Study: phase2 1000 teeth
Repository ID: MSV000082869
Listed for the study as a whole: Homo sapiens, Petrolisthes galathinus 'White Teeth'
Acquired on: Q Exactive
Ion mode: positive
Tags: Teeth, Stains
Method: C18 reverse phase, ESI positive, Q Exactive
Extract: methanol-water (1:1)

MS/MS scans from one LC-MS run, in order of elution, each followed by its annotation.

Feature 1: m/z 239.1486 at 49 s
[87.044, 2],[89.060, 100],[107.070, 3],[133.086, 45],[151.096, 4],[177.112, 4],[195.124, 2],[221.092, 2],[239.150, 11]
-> Assigned ions: 133.086 C6H13O3+, 89.060 C4H9O2+. The ion is C10H23O6+.

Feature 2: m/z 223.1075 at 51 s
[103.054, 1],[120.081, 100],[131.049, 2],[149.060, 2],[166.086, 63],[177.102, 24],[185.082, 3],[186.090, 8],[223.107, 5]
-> Losses: CH2O2 (formic acid (or H2O + CO)) to 177.102. Diagnostic: 120.081 phenylalanine immonium. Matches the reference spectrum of Glycyl-L-phenylalanine. Formula C11H14N2O3, ion [M+H]+, structure NCC(=O)NC(Cc1ccccc1)C(=O)O.

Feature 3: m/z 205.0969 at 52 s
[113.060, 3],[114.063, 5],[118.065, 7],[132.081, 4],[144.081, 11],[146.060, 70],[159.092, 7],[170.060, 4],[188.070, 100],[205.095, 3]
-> The precursor loses H3N (ammonia) to 188.070. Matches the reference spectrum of Tryptophan. Formula C11H12N2O2, ion [M+H]+, structure NC(Cc1c[nH]c2ccccc12)C(=O)O. The isomer O=C(O)CNCc1c[nH]c2ccccc12 fits about as well.

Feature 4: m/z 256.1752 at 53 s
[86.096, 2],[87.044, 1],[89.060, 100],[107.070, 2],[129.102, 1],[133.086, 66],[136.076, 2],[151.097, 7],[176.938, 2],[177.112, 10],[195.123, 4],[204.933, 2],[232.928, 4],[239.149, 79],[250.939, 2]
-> Peaks explained: 239.149 C10H23O6+, 133.086 C6H13O3+, 89.060 C4H9O2+. Best structure, with high confidence: pentaethylene glycol, OCCOCCOCCOCCOCCO (C10H22O6, [M+NH4]+).
Possible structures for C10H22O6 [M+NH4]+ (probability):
0.91 pentaethylene glycol, OCCOCCOCCOCCOCCO
0.09 other

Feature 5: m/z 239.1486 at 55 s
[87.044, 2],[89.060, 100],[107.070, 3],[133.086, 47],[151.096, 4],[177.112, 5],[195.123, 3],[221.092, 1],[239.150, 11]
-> Main product ions: 177.112 C8H17O4+, 151.096 C6H15O4+, 133.086 C6H13O3+, 89.060 C4H9O2+. The ion is C10H23O6+.

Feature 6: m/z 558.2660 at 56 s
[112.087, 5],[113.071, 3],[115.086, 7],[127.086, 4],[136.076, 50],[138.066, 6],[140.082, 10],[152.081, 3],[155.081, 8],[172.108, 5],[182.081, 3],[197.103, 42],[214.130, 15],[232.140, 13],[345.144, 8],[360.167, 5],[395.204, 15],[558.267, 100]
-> C26H36N7O7+; most likely C26H35N7O7 as [M+H]+. No structure assigned. Likely class: Polypeptides.
Possible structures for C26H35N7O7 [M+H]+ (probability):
0.13 N=C(N)NCCCC(NC(=O)CN)C(=O)NC(Cc1ccc(O)cc1)C(=O)NC(Cc1ccc(O)cc1)C(=O)O (in silico)
0.87 other

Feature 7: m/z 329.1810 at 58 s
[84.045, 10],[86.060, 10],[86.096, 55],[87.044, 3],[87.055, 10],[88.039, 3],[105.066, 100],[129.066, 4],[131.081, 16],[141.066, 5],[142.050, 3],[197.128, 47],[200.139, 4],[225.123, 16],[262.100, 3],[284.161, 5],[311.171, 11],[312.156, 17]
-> Main product ions: 312.156 C14H22N3O5+, 225.123 C11H17N2O3+, 197.128 C10H17N2O2+, 131.081 C5H11N2O2+, 105.066 C3H9N2O2+, 86.096 C5H12N+. C14H25N4O5+; most likely C14H24N4O5 as [M+H]+. No structure assigned.
Possible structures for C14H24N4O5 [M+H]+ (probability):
0.19 CC(C)CC(NC(=O)C1CCC(=O)N1)C(=O)NC(CO)C(N)=O (in silico)
0.81 other

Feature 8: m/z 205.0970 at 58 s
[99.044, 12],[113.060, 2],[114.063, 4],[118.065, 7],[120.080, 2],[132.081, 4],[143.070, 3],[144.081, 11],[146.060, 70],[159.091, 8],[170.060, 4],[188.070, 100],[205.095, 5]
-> Tryptophan, C11H12N2O2, [M+H]+, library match (level 2). SMILES NC(Cc1c[nH]c2ccccc12)C(=O)O Could also be O=C(O)CNCc1c[nH]c2ccccc12.

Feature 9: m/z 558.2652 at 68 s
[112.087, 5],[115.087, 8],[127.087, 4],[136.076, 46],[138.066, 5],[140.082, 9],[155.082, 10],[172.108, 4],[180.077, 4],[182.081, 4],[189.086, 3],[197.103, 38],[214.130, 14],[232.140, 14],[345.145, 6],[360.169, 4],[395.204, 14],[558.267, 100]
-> Main product ions: 395.204 C17H27N6O5+, 232.140 C8H18N5O3+, 214.130 C8H16N5O2+, 197.103 C8H13N4O2+, 155.082 C7H11N2O2+, 136.076 C8H10NO+. C26H36N7O7+; most likely C26H35N7O7 as [M+H]+. No structure assigned. Likely class: Polypeptides.
Possible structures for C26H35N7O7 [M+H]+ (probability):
0.13 N=C(N)NCCCC(NC(=O)CN)C(=O)NC(Cc1ccc(O)cc1)C(=O)NC(Cc1ccc(O)cc1)C(=O)O (in silico)
0.87 other

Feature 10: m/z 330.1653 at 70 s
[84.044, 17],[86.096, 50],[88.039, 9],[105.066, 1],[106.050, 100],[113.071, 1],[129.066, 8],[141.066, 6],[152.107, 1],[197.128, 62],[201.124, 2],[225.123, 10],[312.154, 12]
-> Main product ions: 197.128 C10H17N2O2+, 106.050 C3H8NO3+. The ion is C14H24N3O6+.
Possible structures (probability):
0.12 Glu-Leu-Ser, CC(C)CC(NC(=O)C(N)CCC(=O)O)C(=O)NC(CO)C(=O)O as [M+H-H2O]+
0.07 CC(C)CC(NC(=O)C1CCC(=O)N1)C(=O)NC(CO)C(=O)O as [M+H]+ (in silico)
0.04 Glu-Ile-Ser, CCC(C)C(NC(=O)C(N)CCC(=O)O)C(=O)NC(CO)C(=O)O as [M+H-H2O]+
0.77 other

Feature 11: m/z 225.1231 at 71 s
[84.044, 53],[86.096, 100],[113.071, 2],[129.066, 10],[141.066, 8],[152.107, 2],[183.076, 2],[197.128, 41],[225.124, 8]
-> Peaks explained: 86.096 C5H12N+, 84.044 C4H6NO+. The ion is C11H17N2O3+.

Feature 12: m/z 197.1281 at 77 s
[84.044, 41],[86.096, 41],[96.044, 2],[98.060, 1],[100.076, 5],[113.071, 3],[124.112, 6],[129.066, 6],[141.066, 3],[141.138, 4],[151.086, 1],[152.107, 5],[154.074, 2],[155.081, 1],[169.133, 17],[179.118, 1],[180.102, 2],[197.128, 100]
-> Assigned ions: 169.133 C9H17N2O+, 129.066 C5H9N2O2+, 124.112 C8H14N+, 100.076 C5H10NO+, 86.096 C5H12N+, 84.044 C4H6NO+. The ion is C10H17N2O2+.

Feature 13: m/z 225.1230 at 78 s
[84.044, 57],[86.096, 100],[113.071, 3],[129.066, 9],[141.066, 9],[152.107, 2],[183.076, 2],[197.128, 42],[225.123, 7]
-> Assigned ions: 197.128 C10H17N2O2+, 129.066 C5H9N2O2+, 86.096 C5H12N+, 84.044 C4H6NO+. The ion is C11H17N2O3+.

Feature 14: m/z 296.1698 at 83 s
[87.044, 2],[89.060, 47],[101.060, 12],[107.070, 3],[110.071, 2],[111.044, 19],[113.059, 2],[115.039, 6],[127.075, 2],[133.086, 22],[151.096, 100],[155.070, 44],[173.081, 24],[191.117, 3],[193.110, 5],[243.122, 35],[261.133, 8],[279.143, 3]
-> Fragment formulas: 151.096 C6H15O4+, 89.060 C4H9O2+. C12H26NO7+; most likely C12H22O7 as [M+NH4]+. No structure assigned.

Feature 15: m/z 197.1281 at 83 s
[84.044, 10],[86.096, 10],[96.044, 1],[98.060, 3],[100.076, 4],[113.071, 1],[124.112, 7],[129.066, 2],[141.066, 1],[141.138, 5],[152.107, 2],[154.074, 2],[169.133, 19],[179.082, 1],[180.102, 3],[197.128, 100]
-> Main product ions: 169.133 C9H17N2O+, 86.096 C5H12N+. The ion is C10H17N2O2+.

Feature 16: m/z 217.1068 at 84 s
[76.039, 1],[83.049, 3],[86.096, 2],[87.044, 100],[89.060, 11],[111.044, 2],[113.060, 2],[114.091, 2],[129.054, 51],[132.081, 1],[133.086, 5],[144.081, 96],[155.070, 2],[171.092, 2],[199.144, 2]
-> The ion is C10H17O5+. This ion alone may not settle the call.

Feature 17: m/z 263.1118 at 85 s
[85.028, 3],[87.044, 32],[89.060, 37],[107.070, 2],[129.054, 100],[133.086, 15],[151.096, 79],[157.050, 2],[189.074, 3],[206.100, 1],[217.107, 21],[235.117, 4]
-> Fragments: 151.096 C6H15O4+, 129.054 C6H9O3+. The ion is C11H19O7+.

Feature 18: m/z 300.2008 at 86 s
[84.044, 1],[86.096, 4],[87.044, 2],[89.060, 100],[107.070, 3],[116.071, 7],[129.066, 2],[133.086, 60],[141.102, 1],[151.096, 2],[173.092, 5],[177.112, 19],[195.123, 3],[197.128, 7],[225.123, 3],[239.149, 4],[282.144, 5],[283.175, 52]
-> Main product ions: 283.175 C12H27O7+, 133.086 C6H13O3+, 89.060 C4H9O2+. Best structure, with high confidence: Hexaethylene glycol, OCCOCCOCCOCCOCCOCCO (C12H26O7, [M+NH4]+).
Possible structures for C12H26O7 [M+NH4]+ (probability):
0.93 Hexaethylene glycol, OCCOCCOCCOCCOCCOCCO
0.07 other

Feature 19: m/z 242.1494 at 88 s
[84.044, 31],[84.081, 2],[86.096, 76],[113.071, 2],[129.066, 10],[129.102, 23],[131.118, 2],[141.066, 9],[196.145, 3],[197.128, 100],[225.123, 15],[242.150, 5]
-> Fragments: 197.128 C10H17N2O2+, 86.096 C5H12N+, 84.044 C4H6NO+. The ion is C11H20N3O3+.
Possible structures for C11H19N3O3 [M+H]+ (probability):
0.30 CC(C)CC1NC(=O)C(CCC(N)=O)NC1=O
0.06 CC(C)CC(NC(=O)C1CCC(=O)N1)C(N)=O
0.03 CC(C)CC(N)C(=O)NC(=O)C1CCC(=O)N1 (in silico)
0.61 other

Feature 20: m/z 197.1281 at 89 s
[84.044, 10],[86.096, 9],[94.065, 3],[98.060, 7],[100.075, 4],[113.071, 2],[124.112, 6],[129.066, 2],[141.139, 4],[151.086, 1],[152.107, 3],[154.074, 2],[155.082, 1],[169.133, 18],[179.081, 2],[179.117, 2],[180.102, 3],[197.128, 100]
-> Assigned ions: 169.133 C9H17N2O+, 141.139 C8H17N2+, 124.112 C8H14N+, 98.060 C5H8NO+, 86.096 C5H12N+, 84.044 C4H6NO+. The ion is C10H17N2O2+.

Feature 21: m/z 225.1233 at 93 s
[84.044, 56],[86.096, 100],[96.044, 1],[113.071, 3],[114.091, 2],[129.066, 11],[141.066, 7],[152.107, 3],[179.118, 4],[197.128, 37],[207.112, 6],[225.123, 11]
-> The ion is C11H17N2O3+.

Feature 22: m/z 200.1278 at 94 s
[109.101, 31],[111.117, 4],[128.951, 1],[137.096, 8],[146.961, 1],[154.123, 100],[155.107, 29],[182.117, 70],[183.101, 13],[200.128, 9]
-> Assigned ions: 182.117 C10H16NO2+, 155.107 C9H15O2+, 154.123 C9H16NO+, 109.101 C8H13+. C10H18NO3+; most likely C10H17NO3 as [M+H]+. No structure assigned.

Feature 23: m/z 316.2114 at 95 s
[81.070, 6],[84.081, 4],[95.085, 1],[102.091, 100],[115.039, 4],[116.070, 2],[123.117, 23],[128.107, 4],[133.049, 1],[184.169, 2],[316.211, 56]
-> Fragments: 123.117 C9H15+, 115.039 C5H7O3+, 102.091 C5H12NO+, 81.070 C6H9+. C16H30NO5+; most likely C16H29NO5 as [M+H]+. No structure assigned.
Possible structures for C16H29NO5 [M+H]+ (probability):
0.11 COC(=O)CCC(=O)OCCN1C(C)(C)CC(O)CC1(C)C
0.03 CC1(C)CC(OC(=O)CCCC(=O)O)CC(C)(C)N1CCO (in silico)
0.03 COC(=O)CCC(=O)OC1CC(C)(C)N(CCO)C(C)(C)C1 (in silico)
0.83 other

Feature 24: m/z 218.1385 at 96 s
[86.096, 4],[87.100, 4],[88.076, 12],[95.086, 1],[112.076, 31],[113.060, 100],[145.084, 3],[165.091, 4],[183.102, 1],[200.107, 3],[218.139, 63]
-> Fragment formulas: 165.091 C10H13O2+, 113.060 C6H9O2+, 112.076 C6H10NO+, 88.076 C4H10NO+. Tentative composition C10H20NO4+.

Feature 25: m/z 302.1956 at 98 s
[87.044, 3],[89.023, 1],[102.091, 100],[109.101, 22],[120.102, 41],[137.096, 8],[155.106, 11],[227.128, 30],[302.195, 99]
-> Assigned ions: 227.128 C12H19O4+, 120.102 C5H14NO2+, 102.091 C5H12NO+. C15H28NO5+; most likely C15H27NO5 as [M+H]+. No structure assigned. Likely class: Carboxylic acids and derivatives.
Possible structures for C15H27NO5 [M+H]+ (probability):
0.19 CN(CCO)CCOC(=O)C1CCC(C)(C(=O)O)C1(C)C (in silico)
0.81 other

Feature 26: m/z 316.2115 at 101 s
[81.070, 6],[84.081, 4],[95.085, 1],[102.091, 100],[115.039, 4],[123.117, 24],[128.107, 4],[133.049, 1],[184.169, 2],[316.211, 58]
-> Peaks explained: 123.117 C9H15+, 102.091 C5H12NO+, 81.070 C6H9+. C16H30NO5+; most likely C16H29NO5 as [M+H]+. No structure assigned.
Possible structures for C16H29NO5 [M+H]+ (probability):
0.11 COC(=O)CCC(=O)OCCN1C(C)(C)CC(O)CC1(C)C
0.03 CC1(C)CC(OC(=O)CCCC(=O)O)CC(C)(C)N1CCO (in silico)
0.03 COC(=O)CCC(=O)OC1CC(C)(C)N(CCO)C(C)(C)C1 (in silico)
0.83 other

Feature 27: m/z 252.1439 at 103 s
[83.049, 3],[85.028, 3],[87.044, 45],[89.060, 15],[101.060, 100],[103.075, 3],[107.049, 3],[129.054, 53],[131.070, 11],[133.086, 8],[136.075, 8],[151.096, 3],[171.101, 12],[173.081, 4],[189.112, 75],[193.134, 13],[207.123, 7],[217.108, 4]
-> Peaks explained: 189.112 C9H17O4+, 101.060 C5H9O2+. The ion is C10H22NO6+.

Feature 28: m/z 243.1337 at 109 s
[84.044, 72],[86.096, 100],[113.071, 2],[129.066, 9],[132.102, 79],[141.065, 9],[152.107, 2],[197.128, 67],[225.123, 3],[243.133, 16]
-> Peaks explained: 132.102 C6H14NO2+, 86.096 C5H12N+. The ion is C11H19N2O4+.

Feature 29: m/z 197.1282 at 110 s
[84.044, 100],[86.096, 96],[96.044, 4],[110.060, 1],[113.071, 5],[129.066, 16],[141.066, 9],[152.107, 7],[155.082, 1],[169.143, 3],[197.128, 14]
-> Assigned ions: 141.066 C6H9N2O2+, 129.066 C5H9N2O2+, 86.096 C5H12N+, 84.044 C4H6NO+. The ion is C10H17N2O2+. Likely class: Carboxylic acids and derivatives.
Possible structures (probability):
0.06 N-(2-hydroxy-3-methylbutyl)-5-oxopyrrolidine-2-carboxamide, CC(C)C(O)CNC(=O)C1CCC(=O)N1 as [M+H-H2O]+
0.06 Fasoracetam, O=C1CCC(C(=O)N2CCCCC2)N1 as [M+H]+
0.03 N-(3-hydroxypentyl)-5-oxopyrrolidine-2-carboxamide, CCC(O)CCNC(=O)C1CCC(=O)N1 as [M+H-H2O]+
0.85 other
